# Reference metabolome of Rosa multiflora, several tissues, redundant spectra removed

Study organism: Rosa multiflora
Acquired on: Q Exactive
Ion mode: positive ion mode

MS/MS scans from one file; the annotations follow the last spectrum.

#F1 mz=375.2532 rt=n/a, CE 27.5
375.2536	100	precursor
137.0598	60	C8H9O2+
81.0706	38	C6H9+
205.1587	28	C14H21O+
187.1481	28	C14H19+
109.0653	27	C7H9O+
119.0858	25	C9H11+
145.1012	25	C11H13+
133.1014	23	C10H13+
223.1691	19	C14H23O2+
105.0705	18	C8H9+
107.0860	16	C8H11+
205.1230	16	C13H17O2+
79.0549	14	C6H7+
357.2426	14	C23H33O3+ (H2O lost)
339.2319	14	C23H31O2+ (2 H2O lost)
121.1014	13	C9H13+
159.1169	13	C12H15+
93.0705	13	C7H9+
163.0757	11	C10H11O2+
147.1169	10	C11H15+
131.0858	10	C10H11+
91.0548	10	C7H7+
175.1482	10	C13H19+
109.1015	10	C8H13+
67.0550	10	C5H7+
95.0861	9	C7H11+
95.0497	7	C6H7O+
161.0964	7	C11H13O+
163.1116	7	C11H15O+
135.0809	7	C9H11O+
179.1069	6	C11H15O2+
157.1013	6	C12H13+
177.0912	6	C11H13O2+
161.1328	6	C12H17+
165.0913	6	C10H13O2+
#F2 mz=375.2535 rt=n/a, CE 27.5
137.0599	100	C8H9O2+
375.2537	78	precursor
151.0755	26	C9H11O2+
105.0705	14	C8H9+
109.1017	14	C8H13+
81.0706	13	C6H9+
119.0860	13	C9H11+
133.1014	12	C10H13+
95.0862	11	C7H11+
121.1016	11	C9H13+
107.0861	11	C8H11+
93.0705	10	C7H9+
67.0551	7	C5H7+
91.0548	7	C7H7+
145.1016	7	C11H13+
109.0651	6	C7H9O+
159.1172	6	C12H15+
79.0550	6	C6H7+
123.1171	6	C9H15+
123.0444	5	C7H7O2+
147.1168	5	C11H15+
339.2321	5	C23H31O2+ (2 H2O lost)
189.1635	5	C14H21+
131.0861	4	C10H11+
149.0601	4	C9H9O2+
135.1173	4	C10H15+
69.0708	4	C5H9+
55.0551	4
161.1329	4
187.1486	4
163.0761	3
173.1329	3
#F3 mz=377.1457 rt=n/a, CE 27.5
377.1457	100	precursor
243.0878	76	C12H11N4O2+ from *n1c2nc(=O)[nH]c(=O)c-2nc2cc(C)c(C)cc21
172.0870	33	C10H10N3+
216.0770	17	C11H10N3O2+
69.0343	15	C4H5O+
57.0344	9	C3H5O+
198.0663	8	C11H8N3O+
200.0820	6	C11H10N3O+
99.0445	5	C5H7O2+
81.0343	4	C5H5O+
61.0293	3	C2H5O2+
71.0500	3	C4H7O+
359.1353	3	C17H19N4O5+ (H2O lost)
71.0135	3	C3H3O2+
145.0760	2
170.0714	2
#F4 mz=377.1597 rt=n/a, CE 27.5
327.1231	100	C19H19O5+ (CH6O2 lost)
179.0706	82	C10H11O3+
137.0600	78	C8H9O2+
163.0756	61	C10H11O2+
131.0494	56	C9H7O+
147.0441	55	C9H7O2+
91.0549	50	C7H7+
151.0756	48	C9H11O2+
162.0678	43	C10H10O2+•
119.0495	41	C8H7O+
103.0547	38	C8H7+
197.0810	36	C10H13O4+
107.0498	30	C7H7O+
177.0552	24	C10H9O3+
151.0391	24	C8H7O3+
149.0598	22	C9H9O2+
161.0599	17	C10H9O2+
133.0650	16	C9H9O+
123.0807	16	C8H11O+
181.0863	16	C10H13O3+
105.0705	15	C8H9+
153.0550	14	C8H9O3+
79.0549	14	C6H7+
135.0806	14	C9H11O+
133.0286	13	C8H5O2+
150.0681	11	C9H10O2+•
173.0602	10	C11H9O2+
123.0444	10	C7H7O2+
135.0442	10	C8H7O2+
138.0678	10
109.0655	10	C7H9O+
235.0970	10	C13H15O4+
130.0416	9
223.0966	9	C12H15O4+
243.0875	9	C11H15O6+
71.0105	8
#F5 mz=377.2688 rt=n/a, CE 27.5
223.1693	100	C14H23O2+
205.1588	90	C14H21O+
93.0705	87	C7H9+
341.2473	84	C23H33O2+ (2 H2O lost)
139.0754	77	C8H11O2+
133.1013	75	C10H13+
323.2372	73	C23H31O+ (3 H2O lost)
109.1017	68	C8H13+
107.0860	65	C8H11+
145.1013	58	C11H13+
121.1015	57	C9H13+
187.1484	54	C14H19+
119.0859	52	C9H11+
377.2705	47	precursor
105.0703	47	C8H9+
95.0862	45	C7H11+
111.0809	40	C7H11O+
137.0961	38	C9H13O+
359.2583	37	C23H35O3+ (H2O lost)
147.1168	35	C11H15+
159.1167	34	C12H15+
81.0707	34	C6H9+
171.1170	31	C13H15+
131.0856	30	C10H11+
185.1327	30	C14H17+
91.0549	29	C7H7+
97.0654	28	C6H9O+
121.0653	28	C8H9O+
67.0552	26	C5H7+
83.0498	25	C5H7O+
161.1324	24	C12H17+
163.1484	24	C12H19+
143.0860	22	C11H11+
157.1013	22	C12H13+
79.0549	21	C6H7+
123.0808	21	C8H11O+
#F6 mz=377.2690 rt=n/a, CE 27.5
323.2383	100	C23H31O+ (3 H2O lost)
341.2482	87	C23H33O2+ (2 H2O lost)
119.0860	87	C9H11+
93.0706	85	C7H9+
133.1015	81	C10H13+
109.1016	80	C8H13+
145.1016	78	C11H13+
95.0862	68	C7H11+
107.0863	67	C8H11+
121.1016	66	C9H13+
159.1173	63	C12H15+
137.0964	59	C9H13O+
205.1591	57	C14H21O+
139.0758	56	C8H11O2+
105.0705	55	C8H9+
187.1481	46	C14H19+
81.0705	43	C6H9+
359.2585	41	C23H35O3+ (H2O lost)
171.1168	40	C13H15+
147.1169	39	C11H15+
111.0807	39	C7H11O+
157.1013	38	C12H13+
131.0857	37	C10H11+
135.1169	37	C10H15+
173.1324	37	C13H17+
67.0550	36	C5H7+
91.0549	32	C7H7+
143.0853	32	C11H11+
121.0649	30	C8H9O+
223.1697	30	C14H23O2+
83.0497	29	C5H7O+
135.0808	27	C9H11O+
185.1328	26	C14H17+
123.1169	26	C9H15+
161.1325	26	C12H17+
311.2364	26	C22H31O+ (CH6O3 lost)
#F7 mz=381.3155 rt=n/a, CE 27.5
381.3170	100	precursor
95.0861	52	C7H11+
119.0859	50	C9H11+
107.0860	45	C8H11+
109.1016	35	C8H13+
145.1012	34	C11H13+
201.1640	34	C15H21+
81.0706	34	C6H9+
187.1484	33	C14H19+
105.0704	31	C8H9+
133.1013	29	C10H13+
131.0857	28	C10H11+
121.1015	27	C9H13+
175.1482	26	C13H19+
159.1170	26	C12H15+
93.0705	25	C7H9+
309.2575	25	C23H33+ (C4H8O lost)
199.1485	24	C15H19+
173.1328	24	C13H17+
185.1324	21	C14H17+
157.1013	21	C12H13+
125.0964	20	C8H13O+
67.0551	19	C5H7+
147.1167	18	C11H15+
143.0857	18	C11H11+
171.1169	17	C13H15+
123.1170	16	C9H15+
213.1637	16	C16H21+
135.1169	16	C10H15+
69.0707	16	C5H9+
91.0548	16	C7H7+
161.1327	16	C12H17+
79.0549	14	C6H7+
55.0551	14	C4H7+
197.1328	12	C15H17+
211.1489	12	C16H19+
#F8 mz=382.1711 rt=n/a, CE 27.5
220.1180	100	C9H18NO5+
90.0556	80	C3H8NO2+
202.1075	42	C9H16NO4+
72.0452	20	C3H6NO+
184.0966	18	C9H14NO3+
124.0761	17	C7H10NO+
85.0290	15	C4H5O2+
116.0344	14	C4H6NO3+
127.0394	12	C6H7O3+
142.0867	12	C7H12NO2+
98.0242	12	C4H4NO2+
163.0392	10	C9H7O3+
98.9756	10
97.0293	10	C5H5O2+
109.0288	10	C6H5O2+
69.0344	10	C4H5O+
81.0341	9	C5H5O+
69.9855	9
328.1395	9	C15H22NO7+ (3 H2O lost)
85.0654	8	C5H9O+
73.0290	7	C3H5O2+
55.0187	6	C3H3O+
95.0497	6	C6H7O+
217.0702	6	C9H13O6+
103.0757	5	C5H11O2+
113.0600	5	C6H9O2+
147.0441	5	C9H7O2+
262.1296	5	C11H20NO6+
56.9657	5
69.0706	5	C5H9+
70.0296	5	C3H4NO+
158.9969	5
145.0497	4	C6H9O4+
57.0706	4	C4H9+
199.0606	4	C9H11O5+
100.0401	4
#F9 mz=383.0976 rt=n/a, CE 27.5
279.0866	100	C14H15O6+
261.0760	40	C14H13O5+
207.0656	24	C11H11O4+
237.0759	23	C12H13O5+
233.0809	23	C13H13O4+
169.0497	19	C8H9O4+
147.0442	18	C9H7O2+
177.0548	17	C10H9O3+
68.9980	14	C3HO2+
121.0651	11	C8H9O+
205.0499	10	C11H9O4+
201.0546	10	C12H9O3+
129.0186	10	C5H5O4+
222.0525	10
103.0549	9	C8H7+
247.0599	9	C13H11O5+
91.0549	9	C7H7+
173.0597	9	C11H9O2+
131.0493	9	C9H7O+
145.0649	9	C10H9O+
193.0500	9	C10H9O4+
192.0421	8
219.0655	8	C12H11O4+
146.0361	8
235.0601	8	C12H11O5+
61.0294	8	C2H5O2+
164.0466	8
154.0260	7
117.0702	7	C9H9+
209.0818	7	C11H13O4+
207.0300	7	C10H7O5+
149.0599	7	C9H9O2+
229.0493	7	C13H9O4+
87.0084	6	C3H3O3+
111.0444	6	C6H7O2+
187.0392	6	C11H7O3+
#F10 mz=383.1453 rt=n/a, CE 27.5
203.0817	100	C11H11N2O2+
130.0654	67	C9H8N+
157.0763	62	C10H9N2+
175.0868	53	C10H11N2O+
158.0602	48	C10H8NO+
221.0921	48	C11H13N2O3+
263.1031	45	C13H15N2O4+
85.0291	33	C4H5O2+
365.1345	32	C17H21N2O7+ (H2O lost)
144.0809	29	C10H10N+
217.0972	27	C12H13N2O2+
245.0928	26	C13H13N2O3+
145.0762	21	C9H9N2+
200.0705	19	C12H10NO2+
383.1447	19	precursor
132.0445	18	C8H6NO+
183.0923	16	C12H11N2+
199.0867	14	C12H11N2O+
172.0755	14	C11H10NO+
227.0815	14
185.0712	12	C11H9N2O+
146.0602	12	C9H8NO+
347.1248	12	C17H19N2O6+ (2 H2O lost)
348.1063	12
69.0344	11	C4H5O+
159.0921	9	C10H11N2+
209.0715	9	C13H9N2O+
97.0287	9	C5H5O2+
147.0441	8	C9H7O2+
171.0915	8	C11H11N2+
98.9759	8
231.0758	8
174.0553	8	C10H8NO2+
169.0762	7	C11H9N2+
154.0648	7	C11H8N+
81.0342	7	C5H5O+
#F11 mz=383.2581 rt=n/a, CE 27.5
93.0705	100	C7H9+
105.0703	92	C8H9+
383.2574	82	precursor
221.1537	68	C14H21O2+
119.0859	64	C9H11+
107.0861	57	C8H11+
81.0705	50	C6H9+
91.0549	49	C7H7+
95.0861	46	C7H11+
121.1013	46	C9H13+
145.1014	45	C11H13+
157.1013	45	C12H13+
67.0551	40	C5H7+
165.0912	38	C10H13O2+
131.0858	36	C10H11+
151.0756	35	C9H11O2+
79.0549	33	C6H7+
133.1017	33	C10H13+
147.0806	31	C10H11O+
203.1433	29	C14H19O+
95.0499	28	C6H7O+
143.0855	27	C11H11+
109.1016	26	C8H13+
123.0808	25	C8H11O+
161.0962	24	C11H13O+
147.1170	24	C11H15+
159.1173	22	C12H15+
185.1328	22	C14H17+
175.1121	22	C12H15O+
149.0958	22	C10H13O+
109.0650	21	C7H9O+
69.0342	18	C4H5O+
117.0703	18	C9H9+
135.0810	17	C9H11O+
142.0780	17	C11H10+•
97.0652	16	C6H9O+
#F12 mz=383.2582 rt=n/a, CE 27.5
93.0705	100	C7H9+
105.0703	94	C8H9+
221.1538	87	C14H21O2+
383.2572	81	precursor
119.0859	65	C9H11+
95.0861	57	C7H11+
165.0912	56	C10H13O2+
91.0548	55	C7H7+
121.1015	52	C9H13+
81.0706	50	C6H9+
107.0860	49	C8H11+
145.1011	46	C11H13+
157.1014	41	C12H13+
67.0551	37	C5H7+
133.1015	35	C10H13+
151.0754	35	C9H11O2+
203.1432	35	C14H19O+
131.0859	35	C10H11+
123.0808	34	C8H11O+
79.0550	33	C6H7+
149.0963	33	C10H13O+
109.1017	32	C8H13+
95.0497	28	C6H7O+
161.0965	26	C11H13O+
143.0856	25	C11H11+
109.0654	24	C7H9O+
147.0808	23	C10H11O+
135.0806	22	C9H11O+
175.1120	22	C12H15O+
142.0779	22	C11H10+•
159.1172	22	C12H15+
147.1171	21	C11H15+
185.1325	20	C14H17+
234.1615	18	C15H22O2+•
121.0653	17	C8H9O+
97.0654	16	C6H9O+
#F13 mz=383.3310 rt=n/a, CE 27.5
119.0860	100	C9H11+
95.0861	93	C7H11+
383.3318	92	precursor
109.1017	81	C8H13+
107.0861	67	C8H11+
105.0704	67	C8H9+
81.0706	65	C6H9+
93.0705	65	C7H9+
121.1016	59	C9H13+
133.1015	52	C10H13+
191.1796	50	C14H23+
161.1327	49	C12H17+
147.1170	43	C11H15+
175.1484	43	C13H19+
67.0551	40	C5H7+
149.1327	38	C11H17+
135.1171	38	C10H15+
159.1172	35	C12H15+
69.0707	30	C5H9+
91.0548	30	C7H7+
145.1015	29	C11H13+
163.1483	27	C12H19+
79.0550	25	C6H7+
55.0552	23	C4H7+
365.3211	22	C27H41+ (H2O lost)
203.1795	20	C15H23+
123.1173	19	C9H15+
85.0655	19	C5H9O+
189.1635	17	C14H21+
131.0858	16	C10H11+
173.1328	15	C13H17+
187.1488	15	C14H19+
201.1639	14	C15H21+
217.1952	13	C16H25+
157.1012	12	C12H13+
83.0861	11	C6H11+
#F14 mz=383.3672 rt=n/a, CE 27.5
383.3673	100	precursor
81.0706	68	C6H9+
95.0860	67	C7H11+
109.1016	52	C8H13+
147.1169	50	C11H15+
135.1169	49	C10H15+
67.0551	38	C5H7+
105.0703	38	C8H9+
93.0704	38	C7H9+
107.0860	37	C8H11+
161.1327	37	C12H17+
133.1013	34	C10H13+
69.0707	32	C5H9+
119.0858	30	C9H11+
57.0708	28	C4H9+
83.0862	27	C6H11+
121.1018	26	C9H13+
71.0863	26	C5H11+
91.0548	25	C7H7+
55.0551	23	C4H7+
85.1018	22	C6H13+
123.1174	21	C9H15+
189.1634	20	C14H21+
97.1016	19	C7H13+
79.0548	19	C6H7+
149.1325	17	C11H17+
175.1480	16	C13H19+
201.1638	15	C15H21+
203.1793	14	C15H23+
173.1323	11	C13H17+
111.1170	11	C8H15+
159.1172	11	C12H15+
145.1014	10	C11H13+
215.1802	10	C16H23+
229.1955	9	C17H25+
243.2118	9	C18H27+
#F15 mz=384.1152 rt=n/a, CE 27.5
252.0728	100	C9H10N5O4+ from *n1cnc2c(NC(CC(=O)O)C(=O)O)ncnc21
162.0776	37	C7H8N5+
136.0619	25	C5H6N5+ protonated adenine
384.1150	24	precursor
192.0516	18	C7H6N5O2+
188.0569	12	C8H6N5O+
234.0624	12	C9H8N5O3+
148.0618	8	C6H6N5+
206.0677	7	C8H8N5O2+
#F16 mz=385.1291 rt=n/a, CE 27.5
136.0620	100	C5H6N5+
134.0273	76	C4H8NO2S+
88.0222	58	C3H6NS+
98.9759	9
163.0392	8
250.0750	6	C9H16NO5S+
56.9657	6
97.0290	6	C5H5O2+
85.0293	5
116.9863	5
153.0185	5
#F17 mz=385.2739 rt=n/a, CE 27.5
109.1017	100	C8H13+
133.1014	63	C10H13+
119.0859	48	C9H11+
105.0704	36	C8H9+
93.0705	35	C7H9+
107.0860	33	C8H11+
385.2736	31	precursor
121.1016	31	C9H13+
81.0706	29	C6H9+
91.0549	28	C7H7+
187.1483	27	C14H19+
95.0862	26	C7H11+
67.0551	24	C5H7+
145.1013	24	C11H13+
147.0806	21	C10H11O+
131.0857	21	C10H11+
147.1170	19	C11H15+
159.1172	19	C12H15+
79.0550	17	C6H7+
151.1120	15	C10H15O+
123.1171	13	C9H15+
143.0859	13	C11H11+
367.2625	13	C25H35O2+ (H2O lost)
173.1328	12	C13H17+
199.1486	12	C15H19+
217.1594	12	C15H21O+
185.1331	12	C14H17+
349.2544	11	C25H33O+ (2 H2O lost)
157.1014	11	C12H13+
175.1482	10	C13H19+
161.0962	10	C11H13O+
229.1590	10	C16H21O+
215.1426	10	C15H19O+
117.0704	9	C9H9+
161.1328	9	C12H17+
69.0707	9	C5H9+
#F18 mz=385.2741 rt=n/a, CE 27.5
109.1017	100	C8H13+
133.1014	70	C10H13+
119.0860	48	C9H11+
105.0704	43	C8H9+
107.0860	39	C8H11+
385.2787	33	precursor
93.0705	33	C7H9+
187.1484	32	C14H19+
121.1015	32	C9H13+
91.0549	32	C7H7+
145.1014	30	C11H13+
81.0706	29	C6H9+
95.0862	25	C7H11+
147.0807	25	C10H11O+
159.1171	23	C12H15+
147.1170	21	C11H15+
67.0551	21	C5H7+
131.0859	19	C10H11+
79.0550	17	C6H7+
151.1121	15	C10H15O+
173.1331	15	C13H17+
185.1329	15	C14H17+
98.9758	14
157.1013	14	C12H13+
117.0702	13	C9H9+
367.2643	13	C25H35O2+ (H2O lost)
123.1172	12	C9H15+
143.0859	12	C11H11+
135.1171	11	C10H15+
161.0965	11	C11H13O+
349.2536	11	C25H33O+ (2 H2O lost)
199.1484	11	C15H19+
215.1431	11	C15H19O+
175.1486	10	C13H19+
217.1586	10	C15H21O+
211.1485	10	C16H19+

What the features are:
F1 (375.2532): Likely formula C23H34O4 ([M+H]+, ion C23H35O4+).
F2 (375.2535): Likely formula C23H34O4 ([M+H]+, ion C23H35O4+).
F3 (377.1457): Level 2: Riboflavin | C17H20N4O6 | [M+H]+ | n1(CC(O)C(O)C(O)CO)c2nc(=O)[nH]c(=O)c-2nc2cc(C)c(C)cc21. Class: Organoheterocyclic compounds / Pteridines and derivatives.
F4 (377.1597): Ion formula C20H25O7+; adduct and structure open.
F5 (377.2688): Ion formula C23H37O4+; adduct and structure open.
F6 (377.2690): Likely formula C23H36O4 ([M+H]+, ion C23H37O4+).
F7 (381.3155): Best ion formula, uncertain: C27H41O+.
F8 (382.1711): Ion formula C15H28NO10+; adduct and structure open. Class: Fatty Acyls.
F9 (383.0976): Ion formula C17H19O10+; adduct and structure open.
F10 (383.1453): Likely formula C17H22N2O8 ([M+H]+, ion C17H23N2O8+).
F11 (383.2581): Likely formula C25H34O3 ([M+H]+, ion C25H35O3+). Class: Prenol lipids.
Possible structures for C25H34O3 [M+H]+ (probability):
5,6-epoxy-3-hydroxy-5,6-dihydro-12'-apo-beta-caroten-12'-al, CC(C=O)=CC=CC=C(C)C=CC=C(C)C=CC12OC1(C)CC(O)CC2(C)C: 0.25
CC(C=O)=CC=CC=C(C)C=CC=C(C)C=C=C1C(C)(C)CC(O)CC1(C)O: 0.04
CC(C=CC=C(C)C=CC1=C(C)C(=O)C(O)CC1(C)C)=CC=CC=C(C)CO (in silico): 0.03
something else: 0.68
F12 (383.2582): Ion formula C25H35O3+; adduct and structure open. Class: Prenol lipids.
F13 (383.3310): Ion formula C27H43O+; adduct and structure open. Class: Steroids and steroid derivatives.
F14 (383.3672): Ion formula C28H47+; adduct and structure open. Class: Steroids and steroid derivatives.
Possible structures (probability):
Campesterol, CC(C)C(C)CCC(C)C1CCC2C3CC=C4CC(O)CCC4(C)C3CCC12C as [M+H-H2O]+: 0.26
6alpha-hydroxycampestanol, CC(C)C(C)CCC(C)C1CCC2C3CC(O)C4CC(O)CCC4(C)C3CCC12C as [M+H-2H2O]+: 0.04
something else: 0.70
F15 (384.1152): Neutral formula C14H17N5O8 ([M+H]+); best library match S-N6-succinyladenosine, SMILES O=C(O)CC(Nc1ncnc2c1ncn2C1OC(CO)C(O)C1O)C(=O)O. Class: Nucleosides, nucleotides, and analogues / Purine nucleosides.
F16 (385.1291): C14H20N6O5S, [M+H]+: S-adenosylhomocysteine or an isomer (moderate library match). Nc1ncnc2c1ncn2C1OC(CSCCC(N)C(=O)O)C(O)C1O. Class: Nucleosides, nucleotides, and analogues / 5-deoxyribonucleosides.
F17 (385.2739): Ion formula C25H37O3+; adduct and structure open.
F18 (385.2741): Ion formula C25H37O3+; adduct and structure open.
